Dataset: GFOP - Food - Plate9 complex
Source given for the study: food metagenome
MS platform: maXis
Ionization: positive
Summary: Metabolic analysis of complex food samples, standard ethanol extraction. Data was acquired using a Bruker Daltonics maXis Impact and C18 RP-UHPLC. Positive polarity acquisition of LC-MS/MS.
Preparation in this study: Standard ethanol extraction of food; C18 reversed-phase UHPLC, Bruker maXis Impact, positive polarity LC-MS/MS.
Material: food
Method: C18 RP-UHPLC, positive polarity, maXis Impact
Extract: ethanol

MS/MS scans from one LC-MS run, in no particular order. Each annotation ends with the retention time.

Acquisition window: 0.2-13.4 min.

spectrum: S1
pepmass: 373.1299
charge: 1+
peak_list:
  137.0607: 100.0  # C8H9O2+
  327.1232: 36.1  # C19H19O5+
  219.0662: 25.6  # C12H11O4+
  191.0711: 20.5  # C11H11O3+
  285.1132: 14.9  # C17H17O4+
  203.0713: 11.9  # C12H11O3+
  295.0976: 9.9  # C18H15O4+
  337.1072: 9.3  # C20H17O5+
  138.0643: 8.9
  253.0886: 7.6  # C16H13O3+
  309.1134: 6.8  # C19H17O4+
  177.0570: 5.9
  328.1269: 5.9
  267.1024: 5.4  # C17H15O3+
  355.1176: 5.3
  221.0622: 4.6  # C15H9O2+
Annotation: Likely formula C20H20O7 ([M+H]+, ion C20H21O7+). Retention time: 4.29 min.

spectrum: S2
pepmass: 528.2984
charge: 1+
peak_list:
  510.2893: 100.0  # C27H44NO6S+
  412.3213: 91.0
  430.3315: 39.0
  511.2933: 33.2
  413.3252: 26.7
  128.0713: 18.8  # C6H10NO2+
  431.3366: 14.9
  512.2892: 10.6
  414.3267: 5.8
Annotation: Likely formula C27H45NO7S ([M+H]+, ion C27H46NO7S+). Likely class: Steroids and steroid derivatives. Retention time: 3.99 min.

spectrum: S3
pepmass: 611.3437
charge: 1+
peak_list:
  468.2502: 100.0  # C26H34N3O5+
  593.3339: 58.3  # C33H45N4O6+
  344.1736: 34.6  # C16H26NO7+
  469.2532: 33.3
  594.3380: 23.2
  343.1665: 13.7  # C19H23N2O4+
  301.1558: 10.8  # C17H21N2O3+
  611.3438: 10.0  # C33H47N4O7+ (precursor)
  329.1517: 7.4  # C18H21N2O4+
  345.1791: 7.2
  359.1583: 7.0  # C14H23N4O7+
  466.2343: 6.2  # C26H32N3O5+
  470.2532: 6.1
  595.3397: 4.8
  486.2616: 4.0  # C26H36N3O6+
Annotation: Likely formula C33H46N4O7 ([M+H]+, ion C33H47N4O7+). Likely class: Tetrapyrroles and derivatives. Retention time: 4.51 min.
Possible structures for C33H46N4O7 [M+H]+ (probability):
  CCC1C(C=C2NC(Cc3[nH]c(CC4NC(=O)C(C(C)O)=C4C)c(C)c3CCC(=O)O)=C(CCC(=O)O)C2C)NC(=O)C1C: 0.06
  CC=C1C(O)NC(Cc2[nH]c(C=c3[nH]c(=C(O)C4NC(=O)C(C)C4CC)c(C)c3CCC(=O)O)c(CCC(=O)O)c2C)C1C: 0.06
  not listed: 0.88

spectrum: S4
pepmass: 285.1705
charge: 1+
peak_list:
  159.1178: 100.0  # C12H15+
  119.0862: 50.1  # C9H11+
  161.1340: 29.8  # C12H17+
  203.1436: 26.8  # C14H19O+
  121.1024: 20.3  # C9H13+
  163.1129: 14.6  # C11H15O+
  115.0763: 11.9  # C6H11O2+
  160.1218: 9.9
  221.1575: 9.6
  133.1022: 8.5  # C10H13+
  107.0860: 7.9  # C8H11+
  105.0713: 7.5  # C8H9+
  145.1025: 6.7  # C11H13+
  144.0939: 6.1
  175.1475: 5.9
  179.1087: 5.5  # C11H15O2+
  123.0818: 5.0  # C8H11O+
  120.0893: 4.9
  93.0712: 4.4  # C7H9+
  185.1319: 4.4
  147.0828: 4.3
  189.1294: 4.1  # C13H17O+
Annotation: The ion is C15H25O5+. Retention time: 3.76 min.

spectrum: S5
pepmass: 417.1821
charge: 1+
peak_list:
  188.0718: 100.0  # C11H10NO2+
  107.0499: 62.1  # C7H7O+
  294.1132: 35.6  # C18H16NO3+
  234.1505: 23.7
  130.0657: 20.8  # C9H8N+
  189.0735: 11.8
  146.0618: 11.3  # C9H8NO+
  234.0930: 11.2  # C16H12NO+
  295.1198: 9.2
  108.0525: 7.6
  174.1306: 6.1
  126.0939: 5.7
  415.2786: 5.6
  205.0975: 5.1  # C11H13N2O2+
  105.0709: 4.9  # C8H9+
  200.0717: 4.3  # C12H10NO2+
  144.0810: 4.1  # C10H10N+
Annotation: Likely formula C25H24N2O4 ([M+H]+, ion C25H25N2O4+). Retention time: 4.38 min.

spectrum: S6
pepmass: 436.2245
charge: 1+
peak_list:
  436.2233: 100.0  # C25H30N3O4+ (precursor)
  348.1245: 98.7  # C21H18NO4+
  291.0673: 51.1  # C18H11O4+
  419.1990: 31.3  # C25H27N2O4+
  349.1274: 26.0
  265.0868: 24.8  # C17H13O3+
  347.1394: 14.2  # C21H19N2O3+
  146.0370: 14.0  # C9H6O2+•
  418.2137: 12.9  # C25H28N3O3+
  145.0287: 12.7  # C9H5O2+
  290.0810: 12.3
  203.0959: 11.3  # C12H13NO2+•
  420.2017: 10.6
  292.0682: 10.6
  362.1386: 10.5
  365.1505: 7.9  # C21H21N2O4+
  293.0813: 7.9
  350.1394: 7.8  # C21H20NO4+
  263.0711: 6.9  # C17H11O3+
  266.0905: 5.2
  320.1281: 4.5
  202.0872: 4.0  # C12H12NO2+
Annotation: Likely formula C25H29N3O4 ([M+H]+, ion C25H30N3O4+). Retention time: 3.77 min.
Possible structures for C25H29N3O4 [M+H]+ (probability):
  Cadabicine, O=C1C=Cc2ccc(O)c(c2)Oc2ccc(cc2)C=CC(=O)NCCCNCCCCN1: 0.28
  O=C1C=Cc2ccc(cc2)Oc2cc(ccc2O)C=CC(=O)NCCCNCCCCN1 (in silico): 0.08
  not listed: 0.64

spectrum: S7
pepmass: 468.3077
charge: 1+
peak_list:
  468.3074: 100.0  # C24H42N3O6+ (precursor)
  156.0775: 29.4  # C6H10N3O2+
  110.0721: 25.3  # C5H8N3+
  422.3027: 22.4  # C23H40N3O4+
  180.1035: 7.9  # C10H14NO2+
  423.3038: 7.0
  424.3170: 3.8
  157.0801: 2.5
  109.1015: 2.3  # C8H13+
  277.2174: 2.1  # C18H29O2+
  112.0881: 2.1  # C5H10N3+
  346.1310: 2.0
  328.1190: 1.7
  155.1073: 1.6  # C9H15O2+
  347.1608: 1.6
  111.0738: 1.6
  450.2957: 1.5
  425.3215: 1.5
  303.1718: 1.5
  466.2906: 1.4
  125.0969: 1.4  # C8H13O+
  404.2916: 1.3  # C23H38N3O3+
Annotation: Likely formula C24H41N3O6 ([M+H]+, ion C24H42N3O6+). Retention time: 4.54 min.

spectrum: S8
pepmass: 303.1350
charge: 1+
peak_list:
  148.0757: 100.0  # C9H10NO+
  257.1304: 54.8  # C15H17N2O2+
  243.1139: 30.0  # C14H15N2O2+
  149.0801: 24.4
  105.0706: 21.7  # C8H9+
  124.0772: 20.8  # C7H10NO+
  136.0746: 18.6
  135.0713: 18.5
  285.1283: 18.0
  215.0809: 16.7
  106.0659: 15.1  # C7H8N+
  212.1078: 14.1  # C14H14NO+
  229.1333: 13.5
  229.0991: 12.6  # C13H13N2O2+
  180.1036: 12.0  # C10H14NO2+
  228.0937: 11.9
  273.1615: 11.3
  214.0826: 11.1
  274.1110: 11.0
  200.1072: 9.8  # C13H14NO+
  242.1004: 9.8
  301.1543: 9.6
Annotation: Ion formula probably C16H19N2O4+. Retention time: 4.42 min.

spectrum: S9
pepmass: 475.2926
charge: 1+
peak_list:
  229.1555: 100.0  # C11H21N2O3+
  120.0815: 33.9  # C8H10N+
  219.1520: 12.3
  230.1573: 10.4
  70.0661: 10.1  # C4H8N+
Annotation: Likely formula C25H38N4O5 ([M+H]+, ion C25H39N4O5+). Retention time: 4.22 min.
Possible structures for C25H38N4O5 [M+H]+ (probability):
  CCC(C)C(NC(=O)C1CCCN1C(=O)C(Cc1ccccc1)NC(=O)C(N)C(C)C)C(=O)O (in silico): 0.12
  CC(C)CC(NC(=O)C1CCCN1C(=O)C(Cc1ccccc1)NC(=O)C(N)C(C)C)C(=O)O (in silico): 0.05
  not listed: 0.83

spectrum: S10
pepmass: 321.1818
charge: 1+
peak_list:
  150.0923: 100.0  # C9H12NO+
  136.0770: 84.7  # C8H10NO+
  108.0819: 73.0  # C7H10N+
  168.1025: 64.5  # C9H14NO2+
  126.0925: 33.7  # C7H12NO+
  178.0872: 31.4  # C10H12NO2+
  196.0979: 25.7  # C10H14NO3+
  83.0870: 13.4  # C6H11+
  151.0953: 9.5
  233.1664: 8.0  # C14H21N2O+
  137.0805: 6.9
  134.0973: 6.1  # C9H12N+
  109.0859: 6.0
  275.1765: 4.5  # C16H23N2O2+
  261.1608: 4.4  # C15H21N2O2+
  169.1054: 4.4
  179.0914: 4.3
Annotation: The ion is C17H25N2O4+. Retention time: 4.48 min.

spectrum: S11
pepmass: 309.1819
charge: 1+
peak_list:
  107.0501: 100.0  # C7H7O+
  146.0606: 95.6  # C9H8NO+
  188.0718: 85.1
  126.0923: 81.5  # C7H12NO+
  166.0872: 78.2  # C9H12NO2+
  138.0926: 39.7  # C8H12NO+
  83.0872: 36.2
  291.1715: 33.7  # C16H23N2O3+
  124.0760: 29.4  # C7H10NO+
  164.0715: 23.6  # C9H10NO2+
  144.0814: 23.0  # C10H10N+
  136.0773: 19.0  # C8H10NO+
  118.0658: 12.7  # C8H8N+
  263.1797: 11.8
  148.0760: 9.3  # C9H10NO+
  167.0926: 7.5
  108.0527: 7.4
  147.0647: 6.9
  127.0938: 6.5
  189.0743: 6.2
  204.1024: 6.2  # C12H14NO2+
  292.1736: 6.1
Annotation: The ion is C16H25N2O4+. Retention time: 3.97 min.

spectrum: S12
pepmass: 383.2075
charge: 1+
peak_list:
  283.1703: 100.0  # C19H23O2+
  255.1757: 64.2  # C18H23O+
  301.1811: 63.1  # C19H25O3+
  239.1807: 59.4  # C18H23+
  165.0916: 58.5  # C10H13O2+
  153.0921: 52.9  # C9H13O2+
  265.1599: 38.5  # C19H21O+
  237.1645: 32.5  # C18H21+
  215.1435: 32.3  # C15H19O+
  311.1651: 31.9  # C20H23O3+
  273.1848: 31.9
  329.1759: 31.2  # C20H25O4+
  119.0867: 30.2  # C9H11+
  257.1906: 28.5  # C18H25O+
  109.1019: 26.3  # C8H13+
  261.1487: 23.4  # C16H21O3+
  135.0810: 22.6  # C9H11O+
  319.1896: 22.5
  149.0974: 21.7  # C10H13O+
  347.1870: 21.7  # C20H27O5+
  107.0868: 21.6  # C8H11+
  145.1032: 20.7
Annotation: Likely formula C20H30O7 ([M+H]+, ion C20H31O7+). Retention time: 3.56 min.

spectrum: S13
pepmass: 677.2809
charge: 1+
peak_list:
  474.1671: 100.0  # C26H24N3O6+
  627.2413: 79.2
  325.1210: 41.2  # C18H17N2O4+
  204.0650: 40.8
  628.2418: 31.0
  474.3578: 30.0
  475.1689: 25.6
  585.2330: 23.3  # C29H35N3O10+•
  303.1349: 22.6  # C16H19N2O4+
  375.1939: 22.4  # C20H27N2O5+
  166.0859: 21.7  # C7H10N4O+•
  164.0696: 18.1
  285.1206: 15.6
  506.1894: 13.2
  182.0805: 12.9
  301.1125: 12.4
  462.1642: 12.4  # C22H26N2O9+•
  138.0912: 11.5  # C6H10N4+•
  357.1454: 11.3  # C19H21N2O5+
  475.3614: 11.3
  466.2333: 10.7
  324.1104: 10.1  # C15H18NO7+
Annotation: Likely formula C35H40N4O10 ([M+H]+, ion C35H41N4O10+). Likely class: Tetrapyrroles and derivatives. Retention time: 4.52 min.
Possible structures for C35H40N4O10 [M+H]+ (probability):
  Ep-PxB-3, COC(=O)C1C(=O)c2c([nH]c(Cc3[nH]c(C=O)c(C)c3CCO)c2C)C1c1[nH]c(C=C2NC(=O)C(C(O)CO)=C2C)c(C)c1CCC(=O)O (in silico): 0.11
  not listed: 0.89

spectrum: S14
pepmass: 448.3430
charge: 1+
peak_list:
  430.3322: 100.0  # C27H44NO3+
  431.3353: 31.2
  273.2220: 26.3  # C19H29O+
  428.3165: 23.7
  448.3433: 19.1  # C27H46NO4+ (precursor)
  161.1335: 10.2  # C12H17+
  255.2114: 9.5  # C19H27+
  429.3198: 7.2
  274.2255: 6.5
  383.2945: 5.0
  432.3396: 4.5
  128.0711: 4.4  # C6H10NO2+
Annotation: The ion is C27H46NO4+. Likely class: Steroids and steroid derivatives. Retention time: 4.55 min.

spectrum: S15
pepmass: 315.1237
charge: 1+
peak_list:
  223.0763: 100.0  # C15H11O2+
  255.1025: 87.5  # C16H15O3+
  195.0813: 55.8  # C14H11O+
  285.0395: 33.9
  237.0919: 25.9  # C16H13O2+
  224.0806: 15.8
  161.0601: 15.4  # C10H9O2+
  256.1059: 12.5
  177.0711: 8.9  # C14H9+
  240.0792: 8.8
  167.0860: 8.8  # C13H11+
  205.0647: 7.9
  107.0500: 7.8  # C7H7O+
  196.0836: 7.7
  131.0492: 6.8  # C9H7O+
  257.0452: 6.6  # C14H9O5+
  300.0638: 6.3
  209.0959: 5.8
  194.0737: 4.9
  149.0606: 4.8  # C9H9O2+
  222.0676: 4.8
  286.0453: 4.6
Annotation: Likely formula C18H18O5 ([M+H]+, ion C18H19O5+). Retention time: 4.24 min.

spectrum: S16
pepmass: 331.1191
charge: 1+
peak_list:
  149.0606: 100.0  # C9H9O2+
  123.0445: 30.4  # C7H7O2+
  161.0602: 27.7  # C10H9O2+
  295.0956: 7.0
  121.0649: 6.5  # C8H9O+
  150.0651: 6.5
  165.0552: 5.0  # C9H9O3+
  280.0763: 4.3
Annotation: Likely formula C18H18O6 ([M+H]+, ion C18H19O6+). Likely class: Furanoid lignans. Retention time: 3.73 min.
Possible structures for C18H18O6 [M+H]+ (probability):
  3,4-bis[(3,4-dihydroxyphenyl)methyl]oxolan-2-one, O=C1OCC(Cc2ccc(O)c(O)c2)C1Cc1ccc(O)c(O)c1: 0.13
  O=C1OCC(Cc2cc(O)cc(O)c2)C1Cc1cc(O)cc(O)c1 (in silico): 0.06
  not listed: 0.81

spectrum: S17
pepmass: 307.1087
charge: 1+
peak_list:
  261.1032: 100.0  # C17H13N2O+
  307.1087: 30.1  # C18H15N2O3+ (precursor)
  262.1066: 19.0
  123.0447: 6.5  # C7H7O2+
Annotation: Likely formula C18H14N2O3 ([M+H]+, ion C18H15N2O3+). Retention time: 3.89 min.

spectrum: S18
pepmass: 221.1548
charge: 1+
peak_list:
  119.0865: 100.0  # C9H11+
  159.1177: 85.4  # C12H15+
  144.0945: 28.3  # C11H12+•
  105.0700: 19.5  # C8H9+
  161.1339: 19.3  # C12H17+
  129.0718: 17.2
  131.0853: 10.8
  121.1059: 10.3
  133.1021: 10.2  # C10H13+
  93.0716: 9.6
  120.0899: 7.7
  91.0562: 7.7
  179.1102: 7.3
  160.1215: 5.9
  67.0548: 5.6  # C5H7+
  164.0169: 4.7
  120.0672: 4.6
  143.0829: 4.6
  95.0866: 4.5  # C7H11+
  175.1435: 4.3
  145.0995: 4.3
  147.1169: 4.3  # C11H15+
Annotation: The ion is C14H21O2+. Retention time: 3.75 min.

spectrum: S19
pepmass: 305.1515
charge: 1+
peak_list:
  180.1029: 100.0  # C10H14NO2+
  245.1306: 32.2  # C14H17N2O2+
  138.0915: 29.1  # C8H12NO+
  245.1658: 23.1
  124.0764: 18.0  # C7H10NO+
  108.0810: 16.9  # C7H10N+
  166.0859: 15.8
  123.0580: 12.2
  181.1015: 9.0  # C14H13+
  200.1107: 8.2
  162.0943: 8.0
  287.1412: 7.9  # C16H19N2O3+
  120.0828: 7.4
  168.1024: 7.3  # C9H14NO2+
  246.1373: 7.0
  217.1384: 6.6
  95.0862: 6.6  # C7H11+
  246.1664: 5.5
  214.1237: 5.3  # C14H16NO+
  110.0946: 5.1
  121.0921: 4.8
  137.0587: 4.7
Annotation: Likely formula C16H20N2O4 ([M+H]+, ion C16H21N2O4+). Retention time: 4.20 min.
